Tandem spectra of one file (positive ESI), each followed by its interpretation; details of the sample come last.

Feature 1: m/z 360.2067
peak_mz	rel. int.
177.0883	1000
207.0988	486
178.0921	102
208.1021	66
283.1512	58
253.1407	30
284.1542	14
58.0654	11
Unassigned. Observed at 4.5 min.

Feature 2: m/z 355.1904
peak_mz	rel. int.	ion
355.1905	1000	C22H27O4+ precursor
337.1805	498	C22H25O3+ (H2O lost)
309.1853	457	C21H25O2+ (CH2O2 lost)
314.1369	428
337.1432	416
203.0703	338	C12H11O3+
319.1685	322	C22H23O2+ (2 H2O lost)
277.1588	301	C20H21O+ (C2H6O3 lost)
314.1000	259
338.2686	247
175.1117	221	C12H15O+
162.0162	207
295.1688	204	C20H23O2+ (C2H4O2 lost)
291.1744	202	C21H23O+ (CH2O2 + H2O lost)
173.0962	197	C12H13O+
279.1378	190	C19H19O2+ (C3H8O2 lost)
62.0603	187
225.1275	186	C16H17O+
107.0855	181	C8H11+
243.1380	164	C16H19O2+
251.1433	163	C18H19O+
237.1275	144	C17H17O+
The ion is C22H27O4+. Observed at 4.5 min.

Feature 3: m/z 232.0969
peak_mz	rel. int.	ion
232.0969	1000	C13H14NO3+ precursor
124.0394	397	C6H6NO2+
202.0863	336	C12H12NO2+ (CH2O lost)
112.0393	281	C5H6NO2+
164.0705	241	C9H10NO2+ (C4H4O lost)
214.0862	232	C13H12NO2+ (H2O lost)
204.1019	202	C12H14NO2+ (CO lost)
121.0648	107	C8H9O+
93.0699	83	C7H9+
215.0699	69	C13H11O3+ (NH3 lost)
190.0859	69	C11H12NO2+ (C2H2O lost)
205.0857	67	C12H13O3+ (HCN lost)
163.0752	65	C10H11O2+ (C3H3NO lost)
97.0648	64	C6H9O+
109.0648	64	C7H9O+
81.0699	63	C6H9+
142.0500	61	C6H8NO3+ (C7H6 lost)
145.0649	57	C10H9O+ (C3H5NO2 lost)
186.0910	51	C12H12NO+ (CH2O2 lost)
139.0389	50	C7H7O3+ (C6H7N lost)
136.0757	48	C8H10NO+ (C5H4O2 lost)
176.1067	48	C11H14NO+ (C2O2 lost)
The ion is C13H14NO3+. Observed at 4.4 min.

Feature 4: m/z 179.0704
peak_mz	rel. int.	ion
161.0597	1000	C10H9O2+ (H2O lost)
133.0648	481	C9H9O+ (CH2O2 lost)
179.0705	414	C10H11O3+ precursor
120.0445	112
105.0699	77	C8H9+ (C2H2O3 lost)
56.9651	76
119.0492	67	C8H7O+ (C2H4O2 lost)
162.0640	65
121.0648	35	C8H9O+ (C2H2O2 lost)
116.0019	35
97.9913	33
133.1011	33
138.0551	32
143.0492	29
138.0913	28
134.0683	28
95.0491	27
151.0391	26
119.0856	26
58.0654	25
151.0752	24	C9H11O2+ (CO lost)
57.0702	23
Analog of 1-acetyl-2,4-dimethoxybenzene (COc1ccc(C(C)=O)c(OC)c1); mass difference -2.0157, -H2. That gives C10H10O3 ([M+H]+). The link is tentative. Observed at 4.7 min.

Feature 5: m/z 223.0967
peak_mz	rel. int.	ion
223.0964	1000	C12H15O4+ precursor
181.0860	969	C10H13O3+ (C2H2O lost)
111.0442	326	C6H7O2+
205.0861	182	C12H13O3+ (H2O lost)
183.1017	93
145.0649	78	C10H9O+ (C2H6O3 lost)
177.0910	76	C11H13O2+ (CH2O2 lost)
164.0342	72
159.9692	70
163.1118	62
205.1216	62
107.0856	50	C8H11+
182.0905	50
163.0756	49	C10H11O2+ (C2H4O2 lost)
191.0708	49	C11H11O3+ (CH4O lost)
149.0235	46	C8H5O3+ (C4H10O lost)
153.0912	45	C9H13O2+ (C3H2O2 lost)
149.0599	44	C9H9O2+ (C3H6O2 lost)
147.0804	44	C10H11O+ (C2H4O3 lost)
177.1268	42
141.9587	42
135.1170	41	C10H15+ (C2O4 lost)
The ion is C12H15O4+. Observed at 4.4 min.

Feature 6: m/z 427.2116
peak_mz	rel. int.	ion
121.0648	1000	C8H9O+
175.1118	195	C12H15O+
93.0699	191	C7H9+
427.2146	187	C25H31O6+ precursor
217.1224	185	C14H17O2+
245.1165	184	C15H17O3+
409.2005	180	C25H29O5+ (H2O lost)
367.1905	172	C23H27O4+ (C2H4O2 lost)
109.0649	171	C7H9O+
349.1795	153	C23H25O3+ (C2H6O3 lost)
173.0963	151	C12H13O+
149.0598	149	C9H9O2+
199.1120	139	C14H15O+
189.1273	122	C13H17O+
151.0754	120	C9H11O2+
123.0804	115	C8H11O+
135.0804	113	C9H11O+
243.1378	110	C16H19O2+
321.1843	110	C22H25O2+
391.1905	107	C25H27O4+ (2 H2O lost)
95.0855	98	C7H11+
95.0492	98	C6H7O+
The ion is C25H31O6+. Observed at 4.4 min.

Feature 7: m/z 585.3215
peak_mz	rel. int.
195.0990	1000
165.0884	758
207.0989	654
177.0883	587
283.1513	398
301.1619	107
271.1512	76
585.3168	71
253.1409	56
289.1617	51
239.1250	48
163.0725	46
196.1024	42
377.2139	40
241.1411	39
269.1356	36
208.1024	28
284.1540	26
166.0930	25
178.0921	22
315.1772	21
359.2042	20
No confident match or formula. Observed at 4.7 min.

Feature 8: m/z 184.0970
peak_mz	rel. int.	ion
184.0966	1000	C9H14NO3+ precursor
139.0755	374	C8H11O2+ (CH3NO lost)
125.0598	275	C7H9O2+ (C2H5NO lost)
167.0704	224	C9H11O3+ (NH3 lost)
166.0859	98	C9H12NO2+ (H2O lost)
157.0859	52	C8H13O3+ (HCN lost)
123.0441	51	C7H7O2+ (C2H7NO lost)
165.0912	50
72.0808	46	C4H10N+
142.0498	45	C6H8NO3+ (C3H6 lost)
100.0758	44	C5H10NO+ (C4H4O2 lost)
111.0441	43	C6H7O2+ (C3H7NO lost)
81.0699	42	C6H9+
142.0866	42	C7H12NO2+ (C2H2O lost)
97.0648	40	C6H9O+ (C3H5NO2 lost)
121.1012	37
121.0649	35	C8H9O+ (CH5NO2 lost)
83.0492	33	C5H7O+
93.0699	31	C7H9+ (C2H5NO3 lost)
141.0547	28	C7H9O3+ (C2H5N lost)
167.1066	25
111.0806	24	C7H11O+ (C2H3NO2 lost)
Ion C9H14NO3+, likely [M+H]+ of C9H13NO3; structure open. Observed at 4.4 min.
Structure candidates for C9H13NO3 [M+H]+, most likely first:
  20% 3-Aipta, CC(=O)C1=C(O)C(C(C)C)NC1=O
  80% something else

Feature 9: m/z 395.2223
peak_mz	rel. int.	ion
253.1951	1000	C19H25+
395.2214	635	C25H31O4+ precursor
93.0699	454	C7H9+
243.1381	358	C16H19O2+
107.0855	336	C8H11+
377.2123	306	C25H29O3+ (H2O lost)
95.0855	284	C7H11+
175.1118	269	C12H15O+
331.2049	264	C24H27O+ (CH2O2 + H2O lost)
157.1012	244	C12H13+
119.0856	218	C9H11+
171.1168	216	C13H15+
349.2163	211	C24H29O2+ (CH2O2 lost)
159.1168	201	C12H15+
173.0962	199	C12H13O+
335.2005	197	C23H27O2+ (C2H4O2 lost)
221.1327	195	C17H17+
135.0805	193	C9H11O+
235.1480	192	C18H19+
109.0648	186	C7H9O+
225.1275	176	C16H17O+
239.1431	175	C17H19O+
The ion is C25H31O4+. Observed at 4.6 min.

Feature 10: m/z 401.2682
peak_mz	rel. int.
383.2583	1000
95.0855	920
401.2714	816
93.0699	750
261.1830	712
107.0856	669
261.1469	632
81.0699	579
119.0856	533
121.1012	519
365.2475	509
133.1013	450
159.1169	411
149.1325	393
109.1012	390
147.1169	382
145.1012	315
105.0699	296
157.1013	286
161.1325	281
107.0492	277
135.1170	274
Unassigned. Observed at 4.4 min.

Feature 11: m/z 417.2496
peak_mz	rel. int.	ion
134.0965	1000	C9H12N+
143.0816	590	C6H11N2O2+
58.0654	282	C3H8N+
304.1655	281	C16H22N3O3+
238.1551	183	C12H20N3O2+
115.0866	180	C5H11N2O+
219.1129	156	C12H15N2O2+
417.2496	127	C22H33N4O4+ precursor
135.0999	64
329.1858	56	C19H25N2O3+ (C3H8N2O lost)
256.1655	55	C12H22N3O3+
162.0915	46	C10H12NO+
210.1601	43	C11H20N3O+
314.1864	41	C18H24N3O2+
305.1685	39
171.1492	38
199.1441	33
191.1180	32
180.1019	31
247.1805	31
86.0964	27
360.2285	25
Ion C22H33N4O4+, likely [M+H]+ of C22H32N4O4; structure open. Likely class: Carboxylic acids and derivatives. Observed at 4.6 min.
Structure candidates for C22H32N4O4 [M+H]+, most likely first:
  14% CC(C)CC1N=C(O)C(C)N(C)C(=O)CN=C(O)C(Cc2ccccc2)N(C)C1=O
  3% CC(C)CC1NC(=O)C(Cc2ccccc2)N(C)C(=O)CNC(=O)C(C)N(C)C1=O (in silico)
  83% something else

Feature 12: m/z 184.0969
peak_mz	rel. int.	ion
184.0965	1000	C9H14NO3+ precursor
139.0754	349	C8H11O2+ (CH3NO lost)
125.0597	254	C7H9O2+ (C2H5NO lost)
167.0703	217	C9H11O3+ (NH3 lost)
166.0857	89	C9H12NO2+ (H2O lost)
157.0859	50	C8H13O3+ (HCN lost)
142.0865	43	C7H12NO2+ (C2H2O lost)
97.0648	42	C6H9O+ (C3H5NO2 lost)
165.0909	42
142.0497	41	C6H8NO3+ (C3H6 lost)
121.1011	40
100.0757	39	C5H10NO+ (C4H4O2 lost)
81.0699	38	C6H9+
72.0808	38	C4H10N+
123.0440	38	C7H7O2+ (C2H7NO lost)
111.0441	34	C6H7O2+ (C3H7NO lost)
121.0648	33	C8H9O+ (CH5NO2 lost)
141.0545	31	C7H9O3+ (C2H5N lost)
83.0491	30	C5H7O+
93.0699	29	C7H9+ (C2H5NO3 lost)
167.1066	28
111.0804	23	C7H11O+ (C2H3NO2 lost)
Ion C9H14NO3+, likely [M+H]+ of C9H13NO3; structure open. Observed at 4.6 min.
Structure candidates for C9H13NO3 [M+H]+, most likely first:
  20% 3-Aipta, CC(=O)C1=C(O)C(C(C)C)NC1=O
  80% something else

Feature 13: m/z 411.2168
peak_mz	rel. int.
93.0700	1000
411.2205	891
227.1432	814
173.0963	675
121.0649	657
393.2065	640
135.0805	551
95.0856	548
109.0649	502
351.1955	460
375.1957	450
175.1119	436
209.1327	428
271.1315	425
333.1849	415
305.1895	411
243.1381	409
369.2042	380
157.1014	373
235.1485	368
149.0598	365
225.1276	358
No annotation. Observed at 4.7 min.

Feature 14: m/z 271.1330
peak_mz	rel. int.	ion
229.1223	1000	C15H17O2+ (C2H2O lost)
271.1332	672	C17H19O3+ precursor
211.1118	582	C15H15O+ (C2H4O2 lost)
236.1645	321
254.1753	246
243.1379	232	C16H19O2+ (CO lost)
183.1169	199	C14H15+ (C3H4O3 lost)
165.0884	174
253.1217	143	C17H17O2+ (H2O lost)
225.1274	106	C16H17O+ (CH2O2 lost)
230.1256	101
193.1224	99
62.0603	87
161.0596	70	C10H9O2+
201.0907	69	C13H13O2+ (C4H6O lost)
225.1610	64
201.1275	64	C14H17O+ (C3H2O2 lost)
157.0991	64
197.1327	62	C15H17+ (C2H2O3 lost)
195.0991	60
133.1012	56	C10H13+
212.1146	52
The ion is C17H19O3+. Observed at 4.6 min.

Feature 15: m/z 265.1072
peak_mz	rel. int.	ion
139.0390	1000	C7H7O3+
203.1067	837	C13H15O2+ (CH2O3 lost)
265.1071	798	C14H17O5+ precursor
247.0965	439	C14H15O4+ (H2O lost)
83.0491	244	C5H7O+
191.1068	112	C12H15O2+ (C2H2O3 lost)
219.1016	103	C13H15O3+ (CH2O2 lost)
135.0441	95	C8H7O2+
159.0804	76	C11H11O+
204.1101	68
188.0832	61
177.0911	54	C11H13O2+ (C3H4O3 lost)
131.0856	42	C10H11+
140.0423	42
163.1118	40	C11H15O+
248.0999	39
143.0857	36
187.0753	32
175.1119	27
171.0801	25
173.0962	24
215.0699	21
The ion is C14H17O5+. Observed at 4.4 min.

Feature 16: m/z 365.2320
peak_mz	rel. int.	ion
329.2111	1000	C21H29O3+ (2 H2O lost)
347.2218	760	C21H31O4+ (H2O lost)
189.1638	556	C14H21+
123.0441	372	C7H7O2+
121.1012	294	C9H13+
141.0547	292	C7H9O3+
311.2003	290	C21H27O2+ (3 H2O lost)
109.1013	262	C8H13+
119.0856	252	C9H11+
221.1168	249	C13H17O3+
147.1168	245	C11H15+
95.0856	206	C7H11+
95.0492	203	C6H7O+
187.1482	201	C14H19+
243.1380	156
145.1012	152	C11H13+
330.2143	146
133.1013	145	C10H13+
81.0700	132	C6H9+
293.1893	128	C21H25O+ (H8O4 lost)
249.1477	125	C15H21O3+
105.0699	125	C8H9+
The ion is C21H33O5+. Observed at 4.5 min.

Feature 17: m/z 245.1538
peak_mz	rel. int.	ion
245.1535	1000	C16H21O2+ precursor
201.1275	638	C14H17O+ (C2H4O lost)
161.0961	474	C11H13O+ (C5H8O lost)
209.1325	436	C16H17+ (2 H2O lost)
227.1431	435	C16H19O+ (H2O lost)
183.1169	243	C14H15+ (C2H6O2 lost)
216.1464	235
199.1486	204	C15H19+ (CH2O2 lost)
157.1012	131	C12H13+ (C4H8O2 lost)
119.0856	125	C9H11+
198.1360	118
185.1329	103	C14H17+ (C2H4O2 lost)
169.1013	93	C13H13+ (C3H8O2 lost)
175.1120	81	C12H15O+ (C4H6O lost)
159.1171	80	C12H15+ (C4H6O2 lost)
143.0857	80	C11H11+
187.1118	75	C13H15O+ (C3H6O lost)
202.1308	67
171.1169	64	C13H15+ (C3H6O2 lost)
194.1091	49
158.1046	44
215.1430	42	C15H19O+ (CH2O lost)
The ion is C16H21O2+. Observed at 4.4 min.

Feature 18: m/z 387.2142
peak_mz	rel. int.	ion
387.2140	1000	C21H32NaO5+ precursor
247.1670	362	C14H24NaO2+
248.1703	34
163.0366	15	C7H8NaO3+
369.2791	12
95.0855	10
229.1570	9
93.0698	8
165.0911	7
121.1010	7
177.0885	6
107.0855	6
109.1015	6
81.0700	6
369.2068	5
Ion C21H32NaO5+, likely [M+Na]+ of C21H32O5; structure open. Observed at 4.6 min.
Structure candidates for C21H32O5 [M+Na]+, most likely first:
  21% Talarolutin B, CC1CC(=O)C2=C(O1)OC1(C)CCC3C(C)(C)C(O)CC(O)C3(C)C1C2
  11% Tricycloalternarene 6a, CC(CCC(O)C(C)(C)O)C1=CCC2(C)OC3=C(CC12)C(=O)CCC3O
  11% Tricycloalternarene E, CC(CO)CCCC(C)C1=CCC2(C)OC3=C(CC12O)C(=O)C(O)CC3
  8% Tricycloalternarene 6b, CC(CCC(O)C(C)(C)O)C1=CCC2(C)OC3=C(CC12)C(=O)C(O)CC3
  49% something else

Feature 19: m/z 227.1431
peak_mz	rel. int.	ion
227.1430	1000	C16H19O+ precursor
209.1328	213	C16H17+ (H2O lost)
157.1012	119	C12H13+ (C4H6O lost)
109.0648	73	C7H9O+
185.1324	52	C14H17+ (C2H2O lost)
194.1090	37	C15H14+•
169.1010	36	C13H13+ (C3H6O lost)
199.1482	31	C15H19+ (CO lost)
185.0967	29	C13H13O+ (C3H6 lost)
81.0699	28	C6H9+
171.1167	24	C13H15+ (C3H4O lost)
183.1168	23	C14H15+ (C2H4O lost)
170.1089	22	C13H14+•
179.0851	21	C14H11+ (C2H8O lost)
210.1356	19
212.1197	17
180.1744	16
167.0857	14	C13H11+ (C3H8O lost)
181.1012	13	C14H13+ (C2H6O lost)
209.1530	13
143.0856	12	C11H11+ (C5H8O lost)
95.0855	11	C7H11+
The ion is C16H19O+. Observed at 4.5 min.

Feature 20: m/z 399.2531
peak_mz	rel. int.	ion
151.0391	1000	C8H7O3+
249.0758	448
231.0653	240	C13H11O4+
91.0543	210	C7H7+
363.2319	200	C25H31O2+ (2 H2O lost)
93.0699	137	C7H9+
185.1326	119	C14H17+
95.0856	110	C7H11+
381.2431	101	C25H33O3+ (H2O lost)
157.1013	89	C12H13+
183.1170	76	C14H15+
229.1586	71	C16H21O+
337.1589	69
107.0856	68	C8H11+
159.1169	68	C12H15+
211.1481	67	C16H19+
145.1012	67	C11H13+
223.1481	66	C17H19+
135.0805	66	C9H11O+
241.1588	64	C17H21O+
209.1326	64	C16H17+
171.1168	63	C13H15+
The ion is C25H35O4+. Observed at 4.4 min.

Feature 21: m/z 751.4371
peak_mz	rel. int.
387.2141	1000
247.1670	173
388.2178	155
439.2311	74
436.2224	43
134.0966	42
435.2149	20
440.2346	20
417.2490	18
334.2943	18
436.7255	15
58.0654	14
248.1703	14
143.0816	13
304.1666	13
Unknown. Observed at 4.6 min.

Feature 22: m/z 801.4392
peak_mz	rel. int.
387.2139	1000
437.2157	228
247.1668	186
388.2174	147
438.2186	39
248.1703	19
Unknown. Observed at 4.6 min.

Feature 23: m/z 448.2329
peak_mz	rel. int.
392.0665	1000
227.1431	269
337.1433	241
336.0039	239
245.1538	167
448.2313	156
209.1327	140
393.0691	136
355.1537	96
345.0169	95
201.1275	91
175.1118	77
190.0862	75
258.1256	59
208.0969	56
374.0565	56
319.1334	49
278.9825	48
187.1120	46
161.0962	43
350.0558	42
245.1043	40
Unknown. Observed at 4.6 min.

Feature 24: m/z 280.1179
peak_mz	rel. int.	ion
179.0704	1000	C10H11O3+
161.0597	939	C10H9O2+
208.0969	588	C11H14NO3+ (C3H4O2 lost)
133.0648	516	C9H9O+
105.0700	425	C8H9+
176.0707	412	C10H10NO2+
151.0754	379	C9H11O2+
280.1165	312	C14H18NO5+ precursor
187.0756	302	C12H11O2+ (C2H7NO3 lost)
177.0548	289	C10H9O3+
159.0804	281	C11H11O+
202.0863	276	C12H12NO2+ (C2H6O3 lost)
148.0394	265	C8H6NO2+
192.0655	250	C10H10NO3+ (C4H8O2 lost)
131.0856	235	C10H11+
161.0959	221	C11H13O+
149.0598	204	C9H9O2+
102.0550	198	C4H8NO2+
131.0492	186	C9H7O+
205.0867	177	C12H13O3+ (C2H5NO2 lost)
141.0700	170	C11H9+
91.0543	163	C7H7+
The ion is C14H18NO5+. Observed at 4.6 min.
Structure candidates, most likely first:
  32% C=C1C(O)C2(C(=O)N1OC)C(=CCC)C=CC(=O)C2O as [M+H]+
  8% CCC=C1C=CC(=O)C(O)C12C(=O)N(OC)C1(C)OC21 as [M+H]+
  4% CC=CC1C=CC(=O)C(O)C12C(=O)N(OC)C(C)(O)C2O as [M+H-H2O]+
  56% something else

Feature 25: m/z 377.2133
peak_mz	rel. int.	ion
207.0989	1000	C8H11N6O+
177.0883	960	C7H9N6+
163.0726	402	C6H7N6+
283.1506	302	C11H19N6O3+ (C3H10O3 lost)
331.2056	237
269.1356	188
239.1242	129	C8H19N2O6+
377.2098	108
359.2002	102
313.1953	65
259.1479	64
208.1022	62
301.1613	57	C11H21N6O4+ (C3H8O2 lost)
341.1897	56
279.1740	55
317.1893	53
178.0923	51
253.1405	45	C9H21N2O6+
109.0648	41	C7H9O+
261.1634	40
284.1537	38
303.2096	36
Level 3: C14H28N6O6 | [M+H]+ | COCN(CO)c1nc(N(COC)COC)nc(N(COC)COC)n1 or isomer. Observed at 4.5 min.

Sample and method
Sample origin: Alternaria
MS platform: Q Exactive
Run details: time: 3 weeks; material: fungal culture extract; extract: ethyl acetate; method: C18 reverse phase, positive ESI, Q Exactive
Dataset: Chemical and Genetic Fungal Diversity
